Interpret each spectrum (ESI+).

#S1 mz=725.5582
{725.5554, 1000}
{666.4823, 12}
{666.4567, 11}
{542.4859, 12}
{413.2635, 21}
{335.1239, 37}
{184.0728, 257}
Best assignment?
[M+H]+ of SM 36:4;O2, C41H77N2O6P. Estimated probability 0.93. Observed at 5.1 min.
Peak assignments: 725.5554: C41H78N2O6P+ (precursor); 184.0728: C5H15NO4P+

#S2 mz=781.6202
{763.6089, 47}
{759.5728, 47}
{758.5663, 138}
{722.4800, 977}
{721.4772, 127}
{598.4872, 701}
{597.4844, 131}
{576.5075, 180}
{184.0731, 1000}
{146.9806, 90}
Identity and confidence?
[M+H]+ of SM 40:4;O2, C45H85N2O6P. Estimated probability 0.97. Observed at 6.2 min.
Peak assignments: 763.6089: C45H84N2O5P+ loss of H2O; 184.0731: C5H15NO4P+

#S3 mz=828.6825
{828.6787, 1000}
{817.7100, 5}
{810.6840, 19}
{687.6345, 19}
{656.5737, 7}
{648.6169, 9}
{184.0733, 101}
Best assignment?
ether phosphatidylcholine; PC O-40:2; C48H94NO7P; [M+H]+. Observed at 8.3 min.
Peak assignments: 828.6787: C48H95NO7P+ (precursor); 656.5737: C39H79NO4P+ loss of C9H16O3; 184.0733: C5H15NO4P+

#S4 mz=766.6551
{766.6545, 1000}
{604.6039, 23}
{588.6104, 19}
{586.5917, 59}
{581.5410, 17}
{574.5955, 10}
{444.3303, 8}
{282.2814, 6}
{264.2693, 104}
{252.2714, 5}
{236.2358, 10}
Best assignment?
Composition C46H88NO7+; not identified further. Estimated probability 0.96. Observed at 7.9 min.
Peak assignments: 766.6545: C46H88NO7+ (precursor); 604.6039: C40H78NO2+ loss of C6H10O5; 588.6104: C40H78NO+ loss of C6H10O6; 586.5917: C40H76NO+ loss of C6H12O6; 574.5955: C39H76NO+ loss of C7H12O6; 444.3303: C24H46NO6+; 264.2693: C18H34N+

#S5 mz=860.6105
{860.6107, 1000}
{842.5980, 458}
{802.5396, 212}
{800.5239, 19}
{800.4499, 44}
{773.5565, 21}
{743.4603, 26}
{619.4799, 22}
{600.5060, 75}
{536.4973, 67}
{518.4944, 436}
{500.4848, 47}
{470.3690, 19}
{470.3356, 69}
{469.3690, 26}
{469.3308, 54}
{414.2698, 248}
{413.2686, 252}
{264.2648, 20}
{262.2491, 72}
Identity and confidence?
Likely formula C46H85NO13 ([M+H]+, ion C46H86NO13+). Estimated probability 0.97. Observed at 5.4 min.
Peak assignments: 860.6107: C46H86NO13+ (precursor); 842.5980: C46H84NO12+ loss of H2O; 619.4799: C34H67O9+; 518.4944: C34H64NO2+; 500.4848: C34H62NO+; 470.3356: C22H48NO9+; 469.3690: C31H49O3+; 469.3308: C30H45O4+; 414.2698: C18H40NO9+; 413.2686: C26H37O4+

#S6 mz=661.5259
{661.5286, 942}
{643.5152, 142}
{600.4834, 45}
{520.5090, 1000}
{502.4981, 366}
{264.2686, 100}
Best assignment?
[M+H]+ of PE-Cer 34:1;O2, C36H73N2O6P. Estimated probability 0.98. Observed at 5.9 min.
Peak assignments: 661.5286: C36H74N2O6P+ (precursor); 643.5152: C36H72N2O5P+ loss of H2O; 520.5090: C34H66NO2+ loss of C2H8NO4P; 502.4981: C34H64NO+ loss of C2H10NO5P; 264.2686: C18H34N+

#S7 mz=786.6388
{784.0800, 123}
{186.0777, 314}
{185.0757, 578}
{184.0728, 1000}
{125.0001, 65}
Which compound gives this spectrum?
Level 4: C45H89NO7P+. Observed at 6.3 min.
Peak assignments: 184.0728: C5H15NO4P+; 125.0001: C2H6O4P+

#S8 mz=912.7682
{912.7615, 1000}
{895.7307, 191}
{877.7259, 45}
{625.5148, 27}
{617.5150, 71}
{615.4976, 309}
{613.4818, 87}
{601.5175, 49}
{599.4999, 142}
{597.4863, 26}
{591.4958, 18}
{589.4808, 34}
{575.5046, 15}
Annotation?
Composition C57H102NO7+; not identified further. Likely class: Glycerolipids. Estimated probability 1.00. Observed at 9.1 min.
Peak assignments: 912.7615: C57H102NO7+ (precursor); 877.7259: C57H97O6+ loss of H2O + NH3; 617.5150: C39H69O5+; 615.4976: C39H67O5+; 613.4818: C39H65O5+; 601.5175: C39H69O4+; 597.4863: C39H65O4+; 591.4958: C37H67O5+; 589.4808: C37H65O5+; 575.5046: C37H67O4+

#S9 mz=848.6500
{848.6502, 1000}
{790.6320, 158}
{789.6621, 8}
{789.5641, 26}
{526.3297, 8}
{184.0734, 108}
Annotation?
Lipid: PC O-42:6 (C50H90NO7P, [M+H]+). Observed at 7.6 min.
Peak assignments: 848.6502: C50H91NO7P+ (precursor); 526.3297: C28H49NO6P+; 184.0734: C5H15NO4P+

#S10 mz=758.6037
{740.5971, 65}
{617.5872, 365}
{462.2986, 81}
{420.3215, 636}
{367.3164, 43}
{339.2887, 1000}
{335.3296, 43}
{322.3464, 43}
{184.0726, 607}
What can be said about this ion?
Composition C43H85NO7P+; not identified further. Likely class: Glycerophospholipids. Estimated probability 0.99. Observed at 8.1 min.
Peak assignments: 740.5971: C43H83NO6P+ loss of H2O; 617.5872: C41H77O3+ loss of C2H8NO4P; 462.2986: C23H45NO6P+; 420.3215: C26H44O4+•; 339.2887: C21H39O3+; 335.3296: C23H43O+; 322.3464: C22H44N+; 184.0726: C5H15NO4P+

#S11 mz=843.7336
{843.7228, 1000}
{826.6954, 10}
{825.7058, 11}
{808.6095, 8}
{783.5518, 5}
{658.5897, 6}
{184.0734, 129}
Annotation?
Fragments are those of a sphingomyelin. Mass fits SM 44:1;O2, C49H99N2O6P, as [M+H]+. Observed at 8.7 min.
Peak assignments: 843.7228: C49H100N2O6P+ (precursor); 658.5897: C39H81NO4P+ loss of C10H19NO2; 184.0734: C5H15NO4P+

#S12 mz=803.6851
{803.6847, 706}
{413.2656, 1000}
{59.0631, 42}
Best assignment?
Composition C49H91N2O6+; not identified further. Another ion of the same compound would help confirm this. Estimated probability 0.91. Observed at 9.3 min.
Peak assignments: 803.6847: C49H91N2O6+ (precursor); 413.2656: C21H37N2O6+

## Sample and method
Organism or sample type: Homo sapiens
Treatment: peak exercise
Material: plasma
Clinical group: healthy control
Method: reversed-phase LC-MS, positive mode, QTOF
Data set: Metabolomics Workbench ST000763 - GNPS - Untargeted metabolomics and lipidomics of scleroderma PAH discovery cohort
